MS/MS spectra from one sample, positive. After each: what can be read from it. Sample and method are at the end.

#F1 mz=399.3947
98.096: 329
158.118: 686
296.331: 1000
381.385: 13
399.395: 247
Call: Ion C24H51N2O2+, likely [M+H]+ of C24H50N2O2; structure open. Estimated probability 0.96. RT 855 s.
Peak assignments: m/z 98.096 C6H12N+; m/z 158.118 C8H16NO2+; m/z 296.331 C20H42N+; m/z 399.395 C24H51N2O2+ (precursor)

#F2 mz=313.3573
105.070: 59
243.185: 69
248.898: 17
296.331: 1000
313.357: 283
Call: The ion is C20H45N2+. Likely class: Organonitrogen compounds. Estimated probability 0.99. RT 860 s.
Peak assignments: m/z 296.331 C20H42N+; m/z 313.357 C20H45N2+ (precursor)

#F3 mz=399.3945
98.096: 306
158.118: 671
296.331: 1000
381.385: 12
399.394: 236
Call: Ion C24H51N2O2+, likely [M+H]+ of C24H50N2O2; structure open. Estimated probability 0.96. RT 866 s.
Peak assignments: m/z 98.096 C6H12N+; m/z 158.118 C8H16NO2+; m/z 296.331 C20H42N+; m/z 399.394 C24H51N2O2+ (precursor)

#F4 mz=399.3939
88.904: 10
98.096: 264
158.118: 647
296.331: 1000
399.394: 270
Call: Ion C24H51N2O2+, likely [M+H]+ of C24H50N2O2; structure open. Estimated probability 0.96. RT 871 s.
Peak assignments: m/z 98.096 C6H12N+; m/z 158.118 C8H16NO2+; m/z 296.331 C20H42N+; m/z 399.394 C24H51N2O2+ (precursor)

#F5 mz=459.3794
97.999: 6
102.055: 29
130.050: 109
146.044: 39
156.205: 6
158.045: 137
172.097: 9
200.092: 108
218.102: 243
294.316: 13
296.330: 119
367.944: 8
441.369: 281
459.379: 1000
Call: Ion C25H51N2O5+, likely [M+H]+ of C25H50N2O5; structure open. Likely class: Carboxylic acids and derivatives. Estimated probability 0.93. RT 907 s.
Peak assignments: m/z 102.055 C4H8NO2+; m/z 130.050 C5H8NO3+; m/z 146.044 C5H8NO4+; m/z 158.045 C6H8NO4+; m/z 200.092 C9H14NO4+; m/z 218.102 C9H16NO5+; m/z 294.316 C20H40N+; m/z 296.330 C20H42N+; m/z 441.369 C25H49N2O4+; m/z 459.379 C25H51N2O5+ (precursor)

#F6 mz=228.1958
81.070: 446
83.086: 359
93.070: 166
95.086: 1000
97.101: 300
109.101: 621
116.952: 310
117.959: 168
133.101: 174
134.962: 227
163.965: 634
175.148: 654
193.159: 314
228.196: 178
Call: The ion is C13H26NO2+. Estimated probability 0.99. RT 910 s.
Peak assignments: m/z 81.070 C6H9+; m/z 83.086 C6H11+; m/z 93.070 C7H9+; m/z 95.086 C7H11+; m/z 97.101 C7H13+; m/z 109.101 C8H13+; m/z 133.101 C10H13+; m/z 175.148 C13H19+; m/z 193.159 C13H21O+; m/z 228.196 C13H26NO2+ (precursor)

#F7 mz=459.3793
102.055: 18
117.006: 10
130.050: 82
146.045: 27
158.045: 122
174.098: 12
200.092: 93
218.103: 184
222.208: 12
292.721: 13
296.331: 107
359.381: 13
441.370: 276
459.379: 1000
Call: Ion C25H51N2O5+, likely [M+H]+ of C25H50N2O5; structure open. Likely class: Carboxylic acids and derivatives. Estimated probability 0.93. RT 918 s.
Peak assignments: m/z 102.055 C4H8NO2+; m/z 130.050 C5H8NO3+; m/z 146.045 C5H8NO4+; m/z 158.045 C6H8NO4+; m/z 200.092 C9H14NO4+; m/z 218.103 C9H16NO5+; m/z 296.331 C20H42N+; m/z 441.370 C25H49N2O4+; m/z 459.379 C25H51N2O5+ (precursor)

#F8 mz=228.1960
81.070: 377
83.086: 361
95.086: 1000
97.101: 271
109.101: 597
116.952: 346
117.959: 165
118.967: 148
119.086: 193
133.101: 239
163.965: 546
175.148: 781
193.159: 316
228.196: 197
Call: The ion is C13H26NO2+. Estimated probability 0.99. RT 920 s.
Peak assignments: m/z 81.070 C6H9+; m/z 83.086 C6H11+; m/z 95.086 C7H11+; m/z 97.101 C7H13+; m/z 109.101 C8H13+; m/z 119.086 C9H11+; m/z 133.101 C10H13+; m/z 175.148 C13H19+; m/z 193.159 C13H21O+; m/z 228.196 C13H26NO2+ (precursor)

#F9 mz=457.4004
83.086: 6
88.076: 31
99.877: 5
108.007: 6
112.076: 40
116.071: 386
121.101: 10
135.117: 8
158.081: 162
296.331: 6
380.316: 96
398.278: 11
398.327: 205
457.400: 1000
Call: The ion is C26H53N2O4+. Estimated probability 0.99. RT 957 s.
Peak assignments: m/z 88.076 C4H10NO+; m/z 112.076 C6H10NO+; m/z 116.071 C5H10NO2+; m/z 158.081 C7H12NO3+; m/z 380.316 C23H42NO3+; m/z 398.327 C23H44NO4+; m/z 457.400 C26H53N2O4+ (precursor)

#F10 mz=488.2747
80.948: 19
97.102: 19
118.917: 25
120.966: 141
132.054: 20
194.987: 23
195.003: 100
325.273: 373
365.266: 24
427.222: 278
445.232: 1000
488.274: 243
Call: Ion C22H44NNaO7P+, likely [M+Na]+ of C22H44NO7P; structure open. Likely class: Glycerophospholipids. Estimated probability 0.99. RT 962 s.
Peak assignments: m/z 195.003 C3H9NaO6P+; m/z 325.273 C20H37O3+; m/z 427.222 C20H37NaO6P+; m/z 445.232 C20H39NaO7P+; m/z 488.274 C22H44NNaO7P+ (precursor)

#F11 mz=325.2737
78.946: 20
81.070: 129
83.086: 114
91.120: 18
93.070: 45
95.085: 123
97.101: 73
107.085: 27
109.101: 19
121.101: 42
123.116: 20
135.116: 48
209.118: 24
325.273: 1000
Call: The ion is C20H37O3+. Likely class: Glycerolipids. Estimated probability 0.99. Possibly an in-source product of F10. RT 964 s.
Peak assignments: m/z 81.070 C6H9+; m/z 83.086 C6H11+; m/z 93.070 C7H9+; m/z 95.085 C7H11+; m/z 97.101 C7H13+; m/z 107.085 C8H11+; m/z 109.101 C8H13+; m/z 121.101 C9H13+; m/z 123.116 C9H15+; m/z 135.116 C10H15+; m/z 325.273 C20H37O3+ (precursor)

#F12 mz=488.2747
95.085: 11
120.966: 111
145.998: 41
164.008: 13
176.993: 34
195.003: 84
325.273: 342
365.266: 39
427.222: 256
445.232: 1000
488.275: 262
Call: Ion C22H44NNaO7P+, likely [M+Na]+ of C22H44NO7P; structure open. Likely class: Glycerophospholipids. Estimated probability 0.99. RT 967 s.
Peak assignments: m/z 145.998 C2H6NNaO3P+; m/z 195.003 C3H9NaO6P+; m/z 325.273 C20H37O3+; m/z 427.222 C20H37NaO6P+; m/z 445.232 C20H39NaO7P+; m/z 488.275 C22H44NNaO7P+ (precursor)

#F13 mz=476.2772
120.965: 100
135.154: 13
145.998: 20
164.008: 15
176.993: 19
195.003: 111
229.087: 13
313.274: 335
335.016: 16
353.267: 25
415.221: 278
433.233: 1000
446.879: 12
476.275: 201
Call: C21H44NO7P, seen as [M+Na]+: LPE 16:0. The spectrum gives chain length, not branching or attachment site. RT 973 s.
Peak assignments: m/z 145.998 C2H6NNaO3P+; m/z 164.008 C2H8NNaO4P+; m/z 176.993 C3H7NaO5P+; m/z 195.003 C3H9NaO6P+; m/z 313.274 C19H37O3+; m/z 353.267 C19H38NaO4+; m/z 415.221 C19H37NaO6P+; m/z 433.233 C19H39NaO7P+; m/z 476.275 C21H44NNaO7P+ (precursor)

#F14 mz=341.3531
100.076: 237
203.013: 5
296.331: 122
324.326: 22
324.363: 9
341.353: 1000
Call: The ion is C21H45N2O+. Estimated probability 0.98. RT 974 s.
Peak assignments: m/z 100.076 C5H10NO+; m/z 296.331 C20H42N+; m/z 324.326 C21H42NO+; m/z 341.353 C21H45N2O+ (precursor)

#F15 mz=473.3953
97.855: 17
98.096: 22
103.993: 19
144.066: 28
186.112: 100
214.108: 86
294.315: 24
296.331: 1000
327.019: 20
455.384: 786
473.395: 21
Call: Ion C26H53N2O5+, likely [M+H]+ of C26H52N2O5; structure open. Estimated probability 0.70. RT 980 s.
Peak assignments: m/z 186.112 C9H16NO3+; m/z 214.108 C10H16NO4+; m/z 296.331 C20H42N+; m/z 455.384 C26H51N2O4+; m/z 473.395 C26H53N2O5+ (precursor)

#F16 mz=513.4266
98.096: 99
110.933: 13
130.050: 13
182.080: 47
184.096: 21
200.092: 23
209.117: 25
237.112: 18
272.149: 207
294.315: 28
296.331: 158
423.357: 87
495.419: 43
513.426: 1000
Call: Ion C29H57N2O5+, likely [M+H]+ of C29H56N2O5; structure open. Estimated probability 0.85. RT 984 s.
Peak assignments: m/z 98.096 C6H12N+; m/z 130.050 C5H8NO3+; m/z 182.080 C9H12NO3+; m/z 184.096 C9H14NO3+; m/z 200.092 C9H14NO4+; m/z 209.117 C12H17O3+; m/z 237.112 C13H17O4+; m/z 272.149 C13H22NO5+; m/z 294.315 C20H40N+; m/z 296.331 C20H42N+; m/z 423.357 C25H47N2O3+; m/z 513.426 C29H57N2O5+ (precursor)

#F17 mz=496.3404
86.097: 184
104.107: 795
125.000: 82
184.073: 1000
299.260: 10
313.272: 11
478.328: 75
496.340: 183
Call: [M+H]+ of LPC 16:0, C24H50NO7P (rule-based lipid annotation). Branching and the place of the chain on the backbone are not determined. RT 987 s.
Peak assignments: m/z 86.097 C5H12N+; m/z 104.107 C5H14NO+; m/z 125.000 C2H6O4P+; m/z 184.073 C5H15NO4P+; m/z 478.328 C24H49NO6P+; m/z 496.340 C24H51NO7P+ (precursor)

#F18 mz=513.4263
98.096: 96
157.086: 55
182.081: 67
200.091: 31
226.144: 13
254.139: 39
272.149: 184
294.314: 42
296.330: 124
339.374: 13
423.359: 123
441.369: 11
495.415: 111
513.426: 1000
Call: Ion C29H57N2O5+, likely [M+H]+ of C29H56N2O5; structure open. Estimated probability 0.87. RT 989 s.
Peak assignments: m/z 98.096 C6H12N+; m/z 157.086 C8H13O3+; m/z 182.081 C9H12NO3+; m/z 200.091 C9H14NO4+; m/z 226.144 C12H20NO3+; m/z 254.139 C13H20NO4+; m/z 272.149 C13H22NO5+; m/z 296.330 C20H42N+; m/z 339.374 C22H47N2+; m/z 423.359 C25H47N2O3+; m/z 441.369 C25H49N2O4+; m/z 495.415 C29H55N2O4+; m/z 513.426 C29H57N2O5+ (precursor)

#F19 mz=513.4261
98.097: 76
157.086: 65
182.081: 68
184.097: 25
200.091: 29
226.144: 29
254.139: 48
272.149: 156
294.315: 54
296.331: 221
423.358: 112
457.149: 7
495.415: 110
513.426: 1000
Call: Ion C29H57N2O5+, likely [M+H]+ of C29H56N2O5; structure open. Estimated probability 0.87. RT 995 s.
Peak assignments: m/z 98.097 C6H12N+; m/z 157.086 C8H13O3+; m/z 182.081 C9H12NO3+; m/z 184.097 C9H14NO3+; m/z 200.091 C9H14NO4+; m/z 226.144 C12H20NO3+; m/z 254.139 C13H20NO4+; m/z 272.149 C13H22NO5+; m/z 294.315 C20H40N+; m/z 296.331 C20H42N+; m/z 423.358 C25H47N2O3+; m/z 495.415 C29H55N2O4+; m/z 513.426 C29H57N2O5+ (precursor)

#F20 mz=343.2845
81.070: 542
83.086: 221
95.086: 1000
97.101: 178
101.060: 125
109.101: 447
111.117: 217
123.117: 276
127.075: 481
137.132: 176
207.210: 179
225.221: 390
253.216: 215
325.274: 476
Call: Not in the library, but it fragments like MG 15:0 offset by +26.0157 = +C2H2. Ion C20H39O4+, neutral C20H38O4. The scaffold is a hypothesis. RT 998 s.
Peak assignments: m/z 81.070 C6H9+; m/z 83.086 C6H11+; m/z 95.086 C7H11+; m/z 97.101 C7H13+; m/z 101.060 C5H9O2+; m/z 109.101 C8H13+; m/z 111.117 C8H15+; m/z 123.117 C9H15+; m/z 137.132 C10H17+; m/z 207.210 C15H27+; m/z 225.221 C15H29O+; m/z 325.274 C20H37O3+

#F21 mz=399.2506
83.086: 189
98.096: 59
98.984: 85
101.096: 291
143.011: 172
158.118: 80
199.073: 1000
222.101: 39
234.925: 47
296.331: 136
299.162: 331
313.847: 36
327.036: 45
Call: Tentative: Tri(butoxyethyl)phosphate (C18H39O7P, [M+H]+), CCCCOCCOP(=O)(OCCOCCCC)OCCOCCCC, or a close isomer. RT 1008 s.
Peak assignments: m/z 83.086 C6H11+; m/z 98.984 H4O4P+; m/z 101.096 C6H13O+; m/z 143.011 C2H8O5P+; m/z 199.073 C6H16O5P+; m/z 299.162 C12H28O6P+

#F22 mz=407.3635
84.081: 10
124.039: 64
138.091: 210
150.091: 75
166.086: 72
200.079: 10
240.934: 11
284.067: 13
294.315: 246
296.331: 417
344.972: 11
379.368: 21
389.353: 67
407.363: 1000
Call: Ion C25H47N2O2+, likely [M+H]+ of C25H46N2O2; structure open. Estimated probability 0.85. RT 1011 s.
Candidates for C25H46N2O2 [M+H]+, with the chance of each: 13% CCCCCCCCCCCCCCCCNCCCCNc1c(C)c(=O)c1=O (in silico); 87% other
Peak assignments: m/z 124.039 C6H6NO2+; m/z 138.091 C8H12NO+; m/z 150.091 C9H12NO+; m/z 166.086 C9H12NO2+; m/z 294.315 C20H40N+; m/z 296.331 C20H42N+; m/z 379.368 C24H47N2O+; m/z 389.353 C25H45N2O+; m/z 407.363 C25H47N2O2+ (precursor)

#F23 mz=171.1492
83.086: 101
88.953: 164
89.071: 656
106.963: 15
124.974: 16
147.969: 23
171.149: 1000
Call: Ion C9H19N2O+, likely [M+H]+ of C9H18N2O; structure open. Estimated probability 0.93. RT 1027 s.
Candidates for C9H18N2O [M+H]+, with the chance of each: 8% 2-amino-N-cyclohexylpropanamide, CC(N)C(=O)NC1CCCCC1; 4% 2-(methylamino)-N-(1-methylcyclopentyl)acetamide, CNCC(=O)NC1(C)CCCC1; 4% 1-Cyclohexyl-3-ethylurea, CCNC(=O)NC1CCCCC1; 84% other
Peak assignments: m/z 83.086 C6H11+; m/z 89.071 C3H9N2O+; m/z 171.149 C9H19N2O+ (precursor)

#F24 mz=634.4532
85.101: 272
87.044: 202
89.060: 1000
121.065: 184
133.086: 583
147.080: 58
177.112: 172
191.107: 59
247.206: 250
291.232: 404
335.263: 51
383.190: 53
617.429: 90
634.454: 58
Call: Formula C33H60O10, ion [M+NH4]+. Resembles Nonoxynol-9 (CCCCCCCCCc1ccc(OCCOCCOCCOCCOCCOCCOCCOCCOCCO)cc1) but not peak for peak; possibly an isomer. RT 1039 s.
Peak assignments: m/z 85.101 C6H13+; m/z 87.044 C4H7O2+; m/z 89.060 C4H9O2+; m/z 121.065 C8H9O+; m/z 133.086 C6H13O3+; m/z 147.080 C10H11O+; m/z 177.112 C8H17O4+; m/z 191.107 C12H15O2+; m/z 247.206 C17H27O+; m/z 291.232 C19H31O2+; m/z 617.429 C33H61O10+; m/z 634.454 C33H64NO10+ (precursor)

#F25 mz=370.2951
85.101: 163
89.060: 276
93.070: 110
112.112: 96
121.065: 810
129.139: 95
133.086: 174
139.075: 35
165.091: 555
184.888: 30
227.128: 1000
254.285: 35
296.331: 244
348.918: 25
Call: The ion is C21H40NO4+. Estimated probability 1.00. RT 1042 s.
Peak assignments: m/z 85.101 C6H13+; m/z 93.070 C7H9+; m/z 121.065 C8H9O+; m/z 165.091 C10H13O2+; m/z 227.128 C12H19O4+

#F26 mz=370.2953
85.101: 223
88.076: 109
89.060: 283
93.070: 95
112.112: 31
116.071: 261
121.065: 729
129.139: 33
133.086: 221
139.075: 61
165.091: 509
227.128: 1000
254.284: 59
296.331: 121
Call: The ion is C21H40NO4+. Likely class: Phenol ethers. Estimated probability 1.00. RT 1052 s.
Peak assignments: m/z 85.101 C6H13+; m/z 93.070 C7H9+; m/z 121.065 C8H9O+; m/z 139.075 C8H11O2+; m/z 165.091 C10H13O2+; m/z 227.128 C12H19O4+; m/z 254.284 C17H36N+

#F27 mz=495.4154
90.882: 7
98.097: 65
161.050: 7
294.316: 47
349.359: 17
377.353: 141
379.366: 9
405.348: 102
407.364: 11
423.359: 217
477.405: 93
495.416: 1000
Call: The ion is C29H55N2O4+. Estimated probability 0.98. RT 1075 s.
Peak assignments: m/z 98.097 C6H12N+; m/z 294.316 C20H40N+; m/z 349.359 C23H45N2+; m/z 377.353 C24H45N2O+; m/z 405.348 C25H45N2O2+; m/z 407.364 C25H47N2O2+; m/z 423.359 C25H47N2O3+; m/z 477.405 C29H53N2O3+; m/z 495.416 C29H55N2O4+ (precursor)

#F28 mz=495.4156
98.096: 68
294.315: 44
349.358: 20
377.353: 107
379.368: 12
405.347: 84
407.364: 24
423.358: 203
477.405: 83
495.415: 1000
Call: The ion is C29H55N2O4+. Estimated probability 0.98. RT 1080 s.
Peak assignments: m/z 98.096 C6H12N+; m/z 294.315 C20H40N+; m/z 349.358 C23H45N2+; m/z 377.353 C24H45N2O+; m/z 379.368 C24H47N2O+; m/z 405.347 C25H45N2O2+; m/z 407.364 C25H47N2O2+; m/z 423.358 C25H47N2O3+; m/z 477.405 C29H53N2O3+; m/z 495.415 C29H55N2O4+ (precursor)

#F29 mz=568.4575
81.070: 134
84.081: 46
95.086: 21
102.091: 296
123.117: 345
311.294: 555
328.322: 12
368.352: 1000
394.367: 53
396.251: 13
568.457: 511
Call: The ion is C33H62NO6+. Likely class: Fatty Acyls. Estimated probability 0.99. RT 1083 s.
Peak assignments: m/z 81.070 C6H9+; m/z 84.081 C5H10N+; m/z 102.091 C5H12NO+; m/z 123.117 C9H15+; m/z 311.294 C20H39O2+; m/z 368.352 C23H46NO2+; m/z 394.367 C25H48NO2+; m/z 568.457 C33H62NO6+ (precursor)

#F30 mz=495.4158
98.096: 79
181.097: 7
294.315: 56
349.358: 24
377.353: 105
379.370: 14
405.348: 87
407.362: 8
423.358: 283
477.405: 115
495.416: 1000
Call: The ion is C29H55N2O4+. Estimated probability 0.98. RT 1085 s.
Peak assignments: m/z 98.096 C6H12N+; m/z 294.315 C20H40N+; m/z 349.358 C23H45N2+; m/z 377.353 C24H45N2O+; m/z 379.370 C24H47N2O+; m/z 405.348 C25H45N2O2+; m/z 423.358 C25H47N2O3+; m/z 477.405 C29H53N2O3+; m/z 495.416 C29H55N2O4+ (precursor)

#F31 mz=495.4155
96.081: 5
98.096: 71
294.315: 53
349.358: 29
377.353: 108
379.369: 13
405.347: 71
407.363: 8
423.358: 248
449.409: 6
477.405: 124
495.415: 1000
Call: The ion is C29H55N2O4+. Estimated probability 0.98. RT 1090 s.
Peak assignments: m/z 98.096 C6H12N+; m/z 294.315 C20H40N+; m/z 349.358 C23H45N2+; m/z 377.353 C24H45N2O+; m/z 379.369 C24H47N2O+; m/z 405.347 C25H45N2O2+; m/z 423.358 C25H47N2O3+; m/z 477.405 C29H53N2O3+; m/z 495.415 C29H55N2O4+ (precursor)

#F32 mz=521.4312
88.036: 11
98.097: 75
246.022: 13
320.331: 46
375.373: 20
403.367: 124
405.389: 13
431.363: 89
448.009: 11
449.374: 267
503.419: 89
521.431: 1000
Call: C31H57N2O4+ fits the precursor and fragments; [M+H]+ of C31H56N2O4. Structure not assigned. RT 1094 s.
Peak assignments: m/z 98.097 C6H12N+; m/z 320.331 C22H42N+; m/z 375.373 C25H47N2+; m/z 403.367 C26H47N2O+; m/z 431.363 C27H47N2O2+; m/z 449.374 C27H49N2O3+; m/z 503.419 C31H55N2O3+; m/z 521.431 C31H57N2O4+ (precursor)

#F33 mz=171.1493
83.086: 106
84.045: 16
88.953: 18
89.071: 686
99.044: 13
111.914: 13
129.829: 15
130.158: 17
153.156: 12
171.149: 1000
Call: Ion C9H19N2O+, likely [M+H]+ of C9H18N2O; structure open. Estimated probability 0.93. RT 1095 s.
Candidates for C9H18N2O [M+H]+, with the chance of each: 8% 2-amino-N-cyclohexylpropanamide, CC(N)C(=O)NC1CCCCC1; 4% 2-(methylamino)-N-(1-methylcyclopentyl)acetamide, CNCC(=O)NC1(C)CCCC1; 4% 1-Cyclohexyl-3-ethylurea, CCNC(=O)NC1CCCCC1; 84% other
Peak assignments: m/z 83.086 C6H11+; m/z 89.071 C3H9N2O+; m/z 171.149 C9H19N2O+ (precursor)

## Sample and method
Organism: Serratia plymuthica
Instrument: Q-Exactive
Preparation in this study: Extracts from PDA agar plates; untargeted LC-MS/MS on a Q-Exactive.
Treatment: monoculture
Medium: PDA agar
Project: Fusarium - Serratia Interaction
Keywords: Fusarium, Serratia, Microbial Interaction, Non-targted Metabolomics
Accession: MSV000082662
